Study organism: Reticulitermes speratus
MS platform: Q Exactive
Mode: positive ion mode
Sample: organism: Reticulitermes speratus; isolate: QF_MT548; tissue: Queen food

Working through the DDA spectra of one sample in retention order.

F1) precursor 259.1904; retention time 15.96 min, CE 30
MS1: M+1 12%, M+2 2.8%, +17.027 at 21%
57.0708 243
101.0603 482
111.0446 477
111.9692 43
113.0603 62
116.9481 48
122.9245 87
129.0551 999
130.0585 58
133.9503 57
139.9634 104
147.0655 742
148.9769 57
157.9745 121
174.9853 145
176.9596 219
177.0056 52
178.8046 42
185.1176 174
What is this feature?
Likely formula C14H26O4 ([M+H]+, ion C14H27O4+).
Assigned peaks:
57.0708 C4H9+
101.0603 C5H9O2+ (loss of C9H18O2)
111.0446 C6H7O2+ (loss of C8H20O2)
113.0603 C6H9O2+ (loss of C8H18O2)
129.0551 C6H9O3+ (loss of C8H18O)
147.0655 C6H11O4+ (loss of C8H16)
185.1176 C10H17O3+ (loss of C4H10O)
Structure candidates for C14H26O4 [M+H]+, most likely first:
Diisobutyl adipate, CC(C)COC(=O)CCCCC(=O)OCC(C)C (0.49)
dibutyladipate, CCCCOC(=O)CCCCC(=O)OCCCC (0.13)
other (0.38)

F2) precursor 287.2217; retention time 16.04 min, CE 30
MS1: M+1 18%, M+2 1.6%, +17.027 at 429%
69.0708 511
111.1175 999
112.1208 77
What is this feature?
Putatively 2,2,4-Trimethyl-1,3-pentadienol diisobutyrate (C16H30O4, [M+H]+): CC(C)C(=O)OCC(C)(C)C(OC(=O)C(C)C)C(C)C.
Assigned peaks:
69.0708 C5H9+
111.1175 C8H15+ (loss of C8H16O4)

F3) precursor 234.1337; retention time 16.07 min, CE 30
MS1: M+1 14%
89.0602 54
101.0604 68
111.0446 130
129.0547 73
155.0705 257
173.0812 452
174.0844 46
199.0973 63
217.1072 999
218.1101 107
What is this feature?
Ion formula C10H20NO5+; adduct and structure open.
Assigned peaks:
89.0602 C4H9O2+ (loss of C6H11NO3)
101.0604 C5H9O2+ (loss of C5H11NO3)
111.0446 C6H7O2+ (loss of C4H13NO3)
129.0547 C6H9O3+ (loss of C4H11NO2)
155.0705 C8H11O3+ (loss of C2H9NO2)
173.0812 C8H13O4+ (loss of C2H7NO)
199.0973 C10H15O4+ (loss of H2O + NH3)
217.1072 C10H17O5+ (loss of NH3)

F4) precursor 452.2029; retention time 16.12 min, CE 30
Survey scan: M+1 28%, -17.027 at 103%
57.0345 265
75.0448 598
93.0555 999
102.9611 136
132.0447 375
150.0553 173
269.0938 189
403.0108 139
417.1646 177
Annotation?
Likely formula C21H26N2O8 ([M+NH4]+, ion C21H30N3O8+).
Assigned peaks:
57.0345 C3H5O+
75.0448 C3H7O2+
93.0555 C3H9O3+
132.0447 C8H6NO+
150.0553 C8H8NO2+
Structure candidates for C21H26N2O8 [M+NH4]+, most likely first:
O=C(Nc1ccc(Cc2ccc(NC(=O)OCC(O)CO)cc2)cc1)OCC(O)CO (in silico) (0.21)
O=C(Nc1ccc(Cc2ccc(NC(=O)OC(CO)CO)cc2)cc1)OC(CO)CO (0.06)
other (0.73)

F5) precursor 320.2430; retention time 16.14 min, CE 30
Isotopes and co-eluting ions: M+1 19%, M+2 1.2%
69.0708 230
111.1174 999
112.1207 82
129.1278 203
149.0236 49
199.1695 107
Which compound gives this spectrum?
Likely formula C16H30O5 ([M+NH4]+, ion C16H34NO5+).
Assigned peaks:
69.0708 C5H9+
111.1174 C8H15+
129.1278 C8H17O+ (loss of C8H17NO4)
199.1695 C12H23O2+ (loss of C4H11NO3)

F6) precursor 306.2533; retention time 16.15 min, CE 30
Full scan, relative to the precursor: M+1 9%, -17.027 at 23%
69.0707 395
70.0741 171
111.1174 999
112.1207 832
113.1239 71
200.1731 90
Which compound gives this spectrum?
Unassigned.

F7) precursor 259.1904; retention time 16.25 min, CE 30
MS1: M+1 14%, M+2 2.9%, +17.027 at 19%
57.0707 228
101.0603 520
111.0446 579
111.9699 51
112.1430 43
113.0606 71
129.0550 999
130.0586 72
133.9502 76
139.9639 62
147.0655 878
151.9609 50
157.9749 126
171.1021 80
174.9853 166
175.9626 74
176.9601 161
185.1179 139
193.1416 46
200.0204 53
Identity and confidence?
Likely formula C14H26O4 ([M+H]+, ion C14H27O4+). Likely class: Fatty Acyls.
Assigned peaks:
57.0707 C4H9+
101.0603 C5H9O2+ (loss of C9H18O2)
111.0446 C6H7O2+ (loss of C8H20O2)
113.0606 C6H9O2+ (loss of C8H18O2)
129.0550 C6H9O3+ (loss of C8H18O)
147.0655 C6H11O4+ (loss of C8H16)
171.1021 C9H15O3+ (loss of C5H12O)
185.1179 C10H17O3+ (loss of C4H10O)
Structure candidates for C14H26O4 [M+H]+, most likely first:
Diisobutyl adipate, CC(C)COC(=O)CCCCC(=O)OCC(C)C (0.49)
dibutyladipate, CCCCOC(=O)CCCCC(=O)OCCCC (0.13)
other (0.38)

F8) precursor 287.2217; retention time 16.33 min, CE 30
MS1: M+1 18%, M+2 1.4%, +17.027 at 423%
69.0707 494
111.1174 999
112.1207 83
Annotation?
2,2,4-Trimethyl-1,3-pentadienol diisobutyrate, CC(C)C(=O)OCC(C)(C)C(OC(=O)C(C)C)C(C)C; C16H30O4, [M+H]+. No standard was run. Likely class: Carboxylic acids and derivatives.
Assigned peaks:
69.0707 C5H9+
111.1174 C8H15+ (loss of C8H16O4)
Structure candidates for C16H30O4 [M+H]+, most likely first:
2,2,4-Trimethyl-1,3-pentadienol diisobutyrate, CC(C)C(=O)OCC(C)(C)C(OC(=O)C(C)C)C(C)C (0.93)
other (0.07)

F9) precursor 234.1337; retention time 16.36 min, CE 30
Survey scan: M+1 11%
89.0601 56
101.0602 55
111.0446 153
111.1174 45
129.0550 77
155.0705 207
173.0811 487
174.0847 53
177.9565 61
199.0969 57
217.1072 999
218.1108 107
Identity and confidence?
Ion formula C10H20NO5+; adduct and structure open.
Assigned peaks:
89.0601 C4H9O2+ (loss of C6H11NO3)
101.0602 C5H9O2+ (loss of C5H11NO3)
111.0446 C6H7O2+ (loss of C4H13NO3)
111.1174 C8H15+ (loss of C2H5NO5)
129.0550 C6H9O3+ (loss of C4H11NO2)
155.0705 C8H11O3+ (loss of C2H9NO2)
173.0811 C8H13O4+ (loss of C2H7NO)
199.0969 C10H15O4+ (loss of H2O + NH3)
217.1072 C10H17O5+ (loss of NH3)

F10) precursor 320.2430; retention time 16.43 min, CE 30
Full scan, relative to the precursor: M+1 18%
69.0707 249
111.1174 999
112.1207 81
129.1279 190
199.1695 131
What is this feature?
Likely formula C16H30O5 ([M+NH4]+, ion C16H34NO5+).
Assigned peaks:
69.0707 C5H9+
111.1174 C8H15+
129.1279 C8H17O+ (loss of C8H17NO4)
199.1695 C12H23O2+ (loss of C4H11NO3)

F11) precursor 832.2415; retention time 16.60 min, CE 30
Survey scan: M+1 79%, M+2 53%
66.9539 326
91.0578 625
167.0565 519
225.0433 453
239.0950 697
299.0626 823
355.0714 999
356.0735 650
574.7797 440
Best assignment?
No annotation.

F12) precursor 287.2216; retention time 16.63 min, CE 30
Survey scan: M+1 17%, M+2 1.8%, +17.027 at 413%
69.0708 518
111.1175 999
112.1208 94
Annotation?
Neutral formula C16H30O4 ([M+H]+); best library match 2,2,4-Trimethyl-1,3-pentadienol diisobutyrate, SMILES CC(C)C(=O)OCC(C)(C)C(OC(=O)C(C)C)C(C)C.
Assigned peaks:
69.0708 C5H9+
111.1175 C8H15+ (loss of C8H16O4)

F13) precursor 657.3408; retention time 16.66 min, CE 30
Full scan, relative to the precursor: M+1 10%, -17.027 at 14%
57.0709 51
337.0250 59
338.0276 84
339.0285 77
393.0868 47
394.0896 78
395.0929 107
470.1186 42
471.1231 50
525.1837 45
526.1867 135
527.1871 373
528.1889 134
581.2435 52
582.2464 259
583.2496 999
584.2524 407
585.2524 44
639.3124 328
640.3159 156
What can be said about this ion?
Not annotated.

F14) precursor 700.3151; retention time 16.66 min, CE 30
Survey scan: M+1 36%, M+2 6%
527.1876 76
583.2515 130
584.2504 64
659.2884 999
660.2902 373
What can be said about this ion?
Not annotated.

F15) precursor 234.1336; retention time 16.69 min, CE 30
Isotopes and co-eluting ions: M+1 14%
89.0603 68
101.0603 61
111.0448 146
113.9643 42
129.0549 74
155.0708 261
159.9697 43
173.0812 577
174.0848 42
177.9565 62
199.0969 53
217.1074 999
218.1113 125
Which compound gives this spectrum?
Ion formula C10H20NO5+; adduct and structure open.
Assigned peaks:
89.0603 C4H9O2+ (loss of C6H11NO3)
101.0603 C5H9O2+ (loss of C5H11NO3)
111.0448 C6H7O2+ (loss of C4H13NO3)
129.0549 C6H9O3+ (loss of C4H11NO2)
155.0708 C8H11O3+ (loss of C2H9NO2)
173.0812 C8H13O4+ (loss of C2H7NO)
199.0969 C10H15O4+ (loss of H2O + NH3)
217.1074 C10H17O5+ (loss of NH3)

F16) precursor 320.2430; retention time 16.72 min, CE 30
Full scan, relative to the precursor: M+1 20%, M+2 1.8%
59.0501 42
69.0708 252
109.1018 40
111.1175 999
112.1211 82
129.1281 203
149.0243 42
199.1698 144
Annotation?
Likely formula C16H30O5 ([M+NH4]+, ion C16H34NO5+).
Assigned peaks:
59.0501 C3H7O+
69.0708 C5H9+
109.1018 C8H13+
111.1175 C8H15+
129.1281 C8H17O+ (loss of C8H17NO4)
199.1698 C12H23O2+ (loss of C4H11NO3)

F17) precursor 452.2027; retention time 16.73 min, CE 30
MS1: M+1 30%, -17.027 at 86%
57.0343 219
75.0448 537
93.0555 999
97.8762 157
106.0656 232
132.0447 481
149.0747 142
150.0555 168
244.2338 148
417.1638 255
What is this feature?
Likely formula C21H26N2O8 ([M+NH4]+, ion C21H30N3O8+).
Assigned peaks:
57.0343 C3H5O+
75.0448 C3H7O2+
93.0555 C3H9O3+
106.0656 C7H8N+
132.0447 C8H6NO+
150.0555 C8H8NO2+
Structure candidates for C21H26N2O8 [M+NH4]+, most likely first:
O=C(Nc1ccc(Cc2ccc(NC(=O)OCC(O)CO)cc2)cc1)OCC(O)CO (in silico) (0.21)
O=C(Nc1ccc(Cc2ccc(NC(=O)OC(CO)CO)cc2)cc1)OC(CO)CO (0.06)
other (0.73)

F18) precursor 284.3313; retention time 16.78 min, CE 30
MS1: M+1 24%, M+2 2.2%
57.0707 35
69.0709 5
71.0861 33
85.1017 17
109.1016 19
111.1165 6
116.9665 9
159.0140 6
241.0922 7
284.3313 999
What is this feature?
Ion formula C19H42N+; adduct and structure open.
Assigned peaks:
57.0707 C4H9+
69.0709 C5H9+
71.0861 C5H11+
85.1017 C6H13+ (loss of C13H29N)
111.1165 C8H15+ (loss of C11H27N)
284.3313 precursor

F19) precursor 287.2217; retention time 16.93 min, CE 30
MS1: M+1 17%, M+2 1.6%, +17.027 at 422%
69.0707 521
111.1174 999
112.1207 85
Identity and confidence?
2,2,4-Trimethyl-1,3-pentadienol diisobutyrate, C16H30O4, [M+H]+, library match (level 2). SMILES CC(C)C(=O)OCC(C)(C)C(OC(=O)C(C)C)C(C)C.
Assigned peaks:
69.0707 C5H9+
111.1174 C8H15+ (loss of C8H16O4)

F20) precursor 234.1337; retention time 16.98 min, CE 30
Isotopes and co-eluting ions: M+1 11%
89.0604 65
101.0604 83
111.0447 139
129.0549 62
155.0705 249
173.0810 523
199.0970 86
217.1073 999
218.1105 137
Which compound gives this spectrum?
Ion formula C10H20NO5+; adduct and structure open.
Assigned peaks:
89.0604 C4H9O2+ (loss of C6H11NO3)
101.0604 C5H9O2+ (loss of C5H11NO3)
111.0447 C6H7O2+ (loss of C4H13NO3)
129.0549 C6H9O3+ (loss of C4H11NO2)
155.0705 C8H11O3+ (loss of C2H9NO2)
173.0810 C8H13O4+ (loss of C2H7NO)
199.0970 C10H15O4+ (loss of H2O + NH3)
217.1073 C10H17O5+ (loss of NH3)
